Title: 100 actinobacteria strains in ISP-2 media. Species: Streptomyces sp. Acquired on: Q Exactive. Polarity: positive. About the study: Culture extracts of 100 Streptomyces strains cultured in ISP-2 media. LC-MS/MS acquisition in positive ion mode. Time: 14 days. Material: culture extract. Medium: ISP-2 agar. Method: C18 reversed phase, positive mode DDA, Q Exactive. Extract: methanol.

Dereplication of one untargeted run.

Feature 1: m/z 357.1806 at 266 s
- mz[131.085]=4 C10H11+
- mz[145.101]=9 C11H13+
- mz[146.109]=7
- mz[159.117]=7 C12H15+ (loss of C8H10N2O4)
- mz[172.076]=11 C11H10NO+ (loss of C9H15NO3)
- mz[173.132]=4 C13H17+ (loss of C7H8N2O4)
- mz[183.117]=10 C14H15+ (loss of C6H10N2O4)
- mz[186.091]=44 C12H12NO+ (loss of C8H13NO3)
- mz[201.127]=5
- mz[211.112]=6 C15H15O+ (loss of C5H10N2O3)
- mz[214.122]=7 C14H16NO+ (loss of C6H9NO3)
- mz[228.138]=100 C15H18NO+ (loss of C5H7NO3)
- mz[229.142]=9
- mz[230.154]=6 C15H20NO+ (loss of C5H5NO3)
- mz[256.133]=25 C16H18NO2+ (loss of C4H7NO2)
- mz[357.181]=7 C20H25N2O4+ (precursor)
Interpretation: C20H25N2O4+; most likely C20H24N2O4 as [M+H]+. No structure assigned.

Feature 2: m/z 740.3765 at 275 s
- mz[379.143]=4
- mz[397.153]=10
- mz[399.157]=3
- mz[414.156]=6
- mz[481.223]=3
- mz[498.250]=17
- mz[499.253]=3
- mz[552.260]=4
- mz[564.260]=2 C30H35FN5O5+ (loss of C7H16N2O3)
- mz[580.255]=17 C30H35FN5O6+ (loss of C7H16N2O2)
- mz[581.258]=3
- mz[582.271]=3 C30H37FN5O6+ (loss of C7H14N2O2)
- mz[596.261]=3 C29H35FN7O6+ (loss of C8H16O2)
- mz[598.265]=2 C30H37FN5O7+ (loss of C7H14N2O)
- mz[704.356]=2 C37H47FN7O6+ (loss of 2 H2O)
- mz[722.366]=13 C37H49FN7O7+ (loss of H2O)
- mz[723.367]=3
- mz[740.377]=100 C37H51FN7O8+ (precursor)
Interpretation: Best formula C37H50FN7O8 as [M+H]+; not identified further.

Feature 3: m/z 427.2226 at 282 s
- mz[119.049]=6 C8H7O+
- mz[136.076]=16 C8H10NO+
- mz[137.060]=7 C8H9O2+
- mz[145.101]=10 C11H13+
- mz[154.086]=27 C8H12NO2+
- mz[159.117]=9 C12H15+
- mz[173.096]=7 C12H13O+
- mz[183.117]=7 C14H15+
- mz[186.091]=28 C12H12NO+
- mz[201.128]=5
- mz[203.117]=6 C12H15N2O+
- mz[228.138]=100 C15H18NO+ (loss of C9H13NO4)
- mz[229.142]=6
- mz[230.154]=10 C15H20NO+ (loss of C9H11NO4)
- mz[256.133]=15 C16H18NO2+ (loss of C8H13NO3)
- mz[273.160]=95 C16H21N2O2+ (loss of C8H10O3)
- mz[274.163]=8
- mz[409.214]=7
Interpretation: C24H31N2O5+; most likely C24H30N2O5 as [M+H]+. No structure assigned.

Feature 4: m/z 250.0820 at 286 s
- mz[145.076]=100 C9H9N2+ (loss of C2H3NO4)
- mz[149.071]=12 C8H9N2O+ (loss of C3H3NO3)
- mz[159.055]=39 C9H7N2O+ (loss of C2H5NO3)
- mz[177.066]=7 C9H9N2O2+ (loss of C2H3NO2)
- mz[179.045]=6 C8H7N2O3+ (loss of C3H5NO)
- mz[190.061]=58 C9H8N3O2+ (loss of C2H4O2)
- mz[232.072]=34 C11H10N3O3+ (loss of H2O)
- mz[250.082]=10 C11H12N3O4+ (precursor)
Interpretation: The ion is C11H12N3O4+. Likely class: Carboxylic acids and derivatives.

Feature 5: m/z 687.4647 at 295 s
- mz[161.128]=10 C7H17N2O2+
- mz[165.102]=5 C9H13N2O+
- mz[183.113]=4 C9H15N2O2+
- mz[201.123]=100
- mz[202.127]=4
- mz[243.134]=4 C11H19N2O4+
- mz[283.129]=4 C13H19N2O5+
- mz[327.228]=36 C17H31N2O4+
- mz[328.231]=4
- mz[361.244]=31 C16H33N4O5+
- mz[362.248]=5
- mz[401.239]=21 C18H33N4O6+
Interpretation: C33H63N6O9+; most likely C33H62N6O9 as [M+H]+. No structure assigned. Likely class: Fatty Acyls.

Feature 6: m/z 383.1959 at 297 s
- mz[110.060]=18 C6H8NO+
- mz[133.101]=5 C10H13+
- mz[145.101]=8 C11H13+
- mz[146.109]=6
- mz[147.117]=6 C11H15+
- mz[159.117]=6 C12H15+
- mz[172.076]=12 C11H10NO+
- mz[183.117]=8 C14H15+
- mz[186.091]=40 C12H12NO+ (loss of C10H15NO3)
- mz[200.143]=5 C14H18N+ (loss of C8H9NO4)
- mz[214.122]=5 C14H16NO+ (loss of C8H11NO3)
- mz[228.138]=100 C15H18NO+ (loss of C7H9NO3)
- mz[229.142]=10
- mz[230.154]=11 C15H20NO+ (loss of C7H7NO3)
- mz[256.133]=21 C16H18NO2+ (loss of C6H9NO2)
- mz[273.160]=8 C16H21N2O2+ (loss of C6H6O2)
- mz[337.191]=5 C21H25N2O2+ (loss of CH2O2)
- mz[383.197]=8 C22H27N2O4+ (precursor)
Interpretation: C22H27N2O4+; most likely C22H26N2O4 as [M+H]+. No structure assigned.

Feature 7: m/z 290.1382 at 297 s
- mz[118.065]=6 C8H8N+ (loss of C8H12O4)
- mz[119.085]=8 C9H11+ (loss of C7H9NO4)
- mz[123.080]=19 C8H11O+ (loss of C8H9NO3)
- mz[129.070]=7 C10H9+ (loss of C6H11NO4)
- mz[131.085]=16 C10H11+ (loss of C6H9NO4)
- mz[146.060]=100 C9H8NO+ (loss of C7H12O3)
- mz[147.080]=12 C10H11O+ (loss of C6H9NO3)
- mz[169.086]=28 C9H13O3+ (loss of C7H7NO)
- mz[173.132]=7 C13H17+ (loss of C3H3NO4)
- mz[174.091]=28 C11H12NO+ (loss of C5H8O3)
- mz[176.107]=7 C11H14NO+ (loss of C5H6O3)
- mz[183.117]=7 C14H15+ (loss of C2H5NO4)
- mz[201.127]=7
- mz[202.086]=18 C12H12NO2+ (loss of C4H8O2)
- mz[203.094]=49 C12H13NO2+•
- mz[244.133]=8 C15H18NO2+ (loss of CH2O2)
- mz[246.149]=13 C15H20NO2+ (loss of CO2)
- mz[290.138]=37 C16H20NO4+ (precursor)
Interpretation: C16H20NO4+; most likely C16H19NO4 as [M+H]+. No structure assigned.

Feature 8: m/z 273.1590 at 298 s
- mz[121.101]=5 C9H13+ (loss of C7H8N2O2)
- mz[131.086]=4 C10H11+ (loss of C6H10N2O2)
- mz[145.101]=7 C11H13+ (loss of C5H8N2O2)
- mz[146.109]=5
- mz[159.117]=6 C12H15+ (loss of C4H6N2O2)
- mz[169.086]=4
- mz[172.076]=9 C11H10NO+ (loss of C5H11NO)
- mz[173.096]=4 C12H13O+ (loss of C4H8N2O)
- mz[183.117]=8 C14H15+ (loss of C2H6N2O2)
- mz[186.091]=41 C12H12NO+ (loss of C4H9NO)
- mz[193.122]=4 C12H17O2+ (loss of C4H4N2)
- mz[203.118]=12 C12H15N2O+ (loss of C4H6O)
- mz[214.123]=10 C14H16NO+ (loss of C2H5NO)
- mz[228.138]=100 C15H18NO+ (loss of CH3NO)
- mz[229.142]=10
- mz[239.127]=6
- mz[256.133]=19 C16H18NO2+ (loss of NH3)
- mz[273.159]=32 C16H21N2O2+ (precursor)
Interpretation: The ion is C16H21N2O2+. Likely class: Fatty Acyls.

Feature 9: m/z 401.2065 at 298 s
- mz[110.060]=19 C6H8NO+
- mz[145.101]=6 C11H13+
- mz[147.117]=5 C11H15+
- mz[159.117]=5 C12H15+
- mz[172.075]=11 C11H10NO+
- mz[183.117]=7 C14H15+
- mz[185.132]=5 C14H17+
- mz[186.091]=42 C12H12NO+
- mz[201.123]=18
- mz[211.111]=5 C15H15O+ (loss of C7H14N2O4)
- mz[214.123]=5 C14H16NO+ (loss of C8H13NO4)
- mz[228.138]=100 C15H18NO+ (loss of C7H11NO4)
- mz[229.142]=7
- mz[230.154]=12 C15H20NO+ (loss of C7H9NO4)
- mz[256.133]=17 C16H18NO2+ (loss of C6H11NO3)
- mz[273.159]=6 C16H21N2O2+ (loss of C6H8O3)
- mz[337.190]=7 C21H25N2O2+ (loss of CH2O2 + H2O)
- mz[383.197]=5 C22H27N2O4+ (loss of H2O)
Interpretation: C22H29N2O5+; most likely C22H28N2O5 as [M+H]+. No structure assigned.

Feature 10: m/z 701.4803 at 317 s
- mz[161.128]=8 C7H17N2O2+
- mz[165.102]=4 C9H13N2O+
- mz[183.113]=6 C9H15N2O2+
- mz[201.123]=100
- mz[202.127]=5
- mz[243.134]=4 C11H19N2O4+
- mz[341.243]=34
- mz[361.245]=31 C16H33N4O5+
- mz[401.239]=21 C18H33N4O6+
Interpretation: C34H65N6O9+; most likely C34H64N6O9 as [M+H]+. No structure assigned. Likely class: Fatty Acyls.
Candidates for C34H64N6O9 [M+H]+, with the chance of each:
CCC(C)CCCCC(=O)N(O)CCCCCNC(=O)CCC(=O)N(O)CCCCCNC(=O)CCC(=O)N(O)CCCCCNC(C)=O (in silico) (11%)
CCCCCCCCC(=O)N(O)CCCCCNC(=O)CCC(=O)N(O)CCCCCNC(=O)CCC(=O)N(O)CCCCCNC(C)=O (in silico) (3%)
not listed (86%)

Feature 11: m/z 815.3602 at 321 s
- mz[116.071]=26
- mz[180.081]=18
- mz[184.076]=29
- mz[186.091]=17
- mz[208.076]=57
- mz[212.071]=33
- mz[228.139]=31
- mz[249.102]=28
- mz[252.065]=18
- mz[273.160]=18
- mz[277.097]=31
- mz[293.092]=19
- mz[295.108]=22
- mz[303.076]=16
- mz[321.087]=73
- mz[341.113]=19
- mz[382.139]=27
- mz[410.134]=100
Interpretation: Unknown.

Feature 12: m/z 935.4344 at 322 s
- mz[136.076]=56 C8H10NO+
- mz[165.127]=18 C11H17O+
- mz[187.144]=18 C9H19N2O2+
- mz[215.139]=19 C10H19N2O3+
- mz[222.149]=100 C13H20NO2+
- mz[247.107]=13 C13H15N2O3+
- mz[265.118]=14 C13H17N2O4+
- mz[279.170]=17 C15H23N2O3+
- mz[378.129]=19 C17H20N3O7+
- mz[392.181]=30 C19H26N3O6+
- mz[410.192]=26 C19H28N3O7+
- mz[417.140]=28 C19H21N4O7+
- mz[435.151]=63 C19H23N4O8+
- mz[453.161]=20
- mz[527.249]=16
- mz[638.282]=13
- mz[656.292]=31
- mz[674.303]=20
Interpretation: C42H63N8O16+; most likely C42H62N8O16 as [M+H]+. No structure assigned.
Candidates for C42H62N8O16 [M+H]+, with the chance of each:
Sarpeptin B, CCC(C)CCC=CC=CC(=O)NCC(=O)NCC(=O)NC(C(=O)NC(Cc1ccc(O)cc1)C(=O)NC(C(=O)NC(CC(C)C)C(=O)NC(C(N)=O)C(O)C(=O)O)C(C)O)C(O)C(=O)O (49%)
not listed (51%)

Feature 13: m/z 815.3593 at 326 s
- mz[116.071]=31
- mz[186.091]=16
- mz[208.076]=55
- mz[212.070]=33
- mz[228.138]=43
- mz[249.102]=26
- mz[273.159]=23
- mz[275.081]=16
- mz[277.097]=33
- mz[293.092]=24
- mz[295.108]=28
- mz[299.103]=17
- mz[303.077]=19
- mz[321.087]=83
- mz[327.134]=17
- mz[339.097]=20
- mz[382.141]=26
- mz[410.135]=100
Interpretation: Not annotated.

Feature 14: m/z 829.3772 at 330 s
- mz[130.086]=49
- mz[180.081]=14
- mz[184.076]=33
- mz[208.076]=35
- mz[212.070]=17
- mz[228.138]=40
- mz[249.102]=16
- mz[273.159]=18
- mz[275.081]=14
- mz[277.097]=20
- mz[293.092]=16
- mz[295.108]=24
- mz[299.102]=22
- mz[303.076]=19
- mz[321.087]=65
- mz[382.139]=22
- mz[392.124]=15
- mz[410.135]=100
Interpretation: Unassigned.

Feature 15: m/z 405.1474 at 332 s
- mz[130.050]=100 C5H8NO3+
- mz[162.022]=10 C5H8NO3S+
- mz[162.037]=5 C9H8NS+
- mz[190.032]=17 C10H8NOS+
- mz[208.043]=46 C10H10NO2S+ (loss of C10H15NO3)
- mz[230.100]=89 C14H16NS+ (loss of C6H9NO5)
- mz[231.103]=6
- mz[242.117]=8 C15H16NO2+ (loss of C5H9NO3S)
- mz[258.095]=17 C15H16NOS+ (loss of C5H9NO4)
- mz[276.105]=20 C15H18NO2S+ (loss of C5H7NO3)
- mz[291.080]=8 C14H15N2O3S+ (loss of C6H10O2)
- mz[359.142]=33 C19H23N2O3S+ (loss of CH2O2)
Interpretation: C20H25N2O5S+; most likely C20H24N2O5S as [M+H]+. No structure assigned. Likely class: Carboxylic acids and derivatives.

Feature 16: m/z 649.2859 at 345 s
- mz[153.070]=13 C12H9+
- mz[180.081]=32 C13H10N+
- mz[181.065]=9 C13H9O+
- mz[186.091]=13 C12H12NO+
- mz[208.076]=50 C14H10NO+
- mz[224.071]=14
- mz[226.086]=26 C14H12NO2+
- mz[228.138]=27 C15H18NO+
- mz[234.055]=18 C15H8NO2+
- mz[235.063]=15 C10H8FN4O2+
- mz[244.097]=19 C14H14NO3+
- mz[252.065]=35 C15H10NO3+
- mz[270.076]=100 C15H12NO4+
- mz[271.080]=12
- mz[288.086]=9 C15H14NO5+
- mz[324.110]=16
- mz[341.113]=20
- mz[359.124]=28
Interpretation: C31H42FN4O10+ fits the precursor and fragments; [M+H]+ of C31H41FN4O10. Structure not assigned.

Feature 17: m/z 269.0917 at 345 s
- mz[227.081]=40 C13H11N2O2+ (loss of C2H2O)
- mz[255.076]=100 C14H11N2O3+ (loss of CH2)
- mz[256.080]=9
- mz[269.092]=13 C15H13N2O3+ (precursor)
Interpretation: C15H13N2O3+; most likely C15H12N2O3 as [M+H]+. No structure assigned. Likely class: Harmala alkaloids.
Candidates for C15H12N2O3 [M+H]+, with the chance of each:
COC(=O)c1cc2c([nH]c3ccccc32)c(C(C)=O)n1 (25%)
COC(=O)c1cc2c([nH]c3ccccc32)c(C=CO)n1 (in silico) (5%)
COC(=O)c1nc(C=O)c2[nH]c3ccccc3c2c1C (5%)
not listed (65%)

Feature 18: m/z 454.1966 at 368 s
- mz[235.086]=5 C15H11N2O+
- mz[242.117]=5 C15H16NO2+
- mz[250.159]=14 C18H20N+
- mz[277.169]=7 C19H21N2+ (loss of C5H7NO6)
- mz[279.149]=5 C18H19N2O+ (loss of C6H9NO5)
- mz[293.164]=8 C19H21N2O+ (loss of C5H7NO5)
- mz[297.087]=4 C16H13N2O4+ (loss of C8H15NO2)
- mz[303.149]=100 C20H19N2O+ (loss of C4H9NO5)
- mz[304.155]=25
- mz[319.144]=13 C20H19N2O2+ (loss of C4H9NO4)
- mz[365.149]=11 C21H21N2O4+ (loss of C3H7NO2)
- mz[392.196]=12 C23H26N3O3+ (loss of CH2O3)
- mz[393.204]=14 C23H27N3O3+•
- mz[408.192]=4 C23H26N3O4+ (loss of CH2O2)
Interpretation: Tentative composition C24H28N3O6+.

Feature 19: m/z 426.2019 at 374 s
- mz[251.082]=12 C15H11N2O2+ (loss of C8H17NO3)
- mz[269.092]=9 C15H13N2O3+ (loss of C8H15NO2)
- mz[289.133]=100 C19H17N2O+ (loss of C4H11NO4)
- mz[290.141]=22 C19H18N2O+•
- mz[301.133]=15 C20H17N2O+ (loss of C3H11NO4)
- mz[319.144]=22 C20H19N2O2+ (loss of C3H9NO3)
- mz[320.152]=60 C20H20N2O2+•
- mz[321.155]=8
- mz[337.155]=18 C20H21N2O3+ (loss of C3H7NO2)
- mz[338.162]=9
- mz[357.132]=9
- mz[358.139]=14 C18H20N3O5+ (loss of C5H8)
- mz[378.181]=43 C22H24N3O3+ (loss of CH4O2)
- mz[379.187]=18
- mz[408.192]=14 C23H26N3O4+ (loss of H2O)
- mz[409.199]=83 C23H27N3O4+•
- mz[410.203]=10
- mz[426.202]=18 C23H28N3O5+ (precursor)
Interpretation: C23H28N3O5+; most likely C23H27N3O5 as [M+H]+. No structure assigned.

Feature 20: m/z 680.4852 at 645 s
- mz[226.951]=7
- mz[299.258]=8 C18H35O3+
- mz[495.265]=7
- mz[538.490]=6
- mz[539.466]=100 C33H63O5+ (loss of C2H8NO4P)
- mz[540.470]=23
- mz[551.328]=11
- mz[607.391]=5
Interpretation: The ion is C35H71NO9P+. Likely class: Glycerophospholipids.
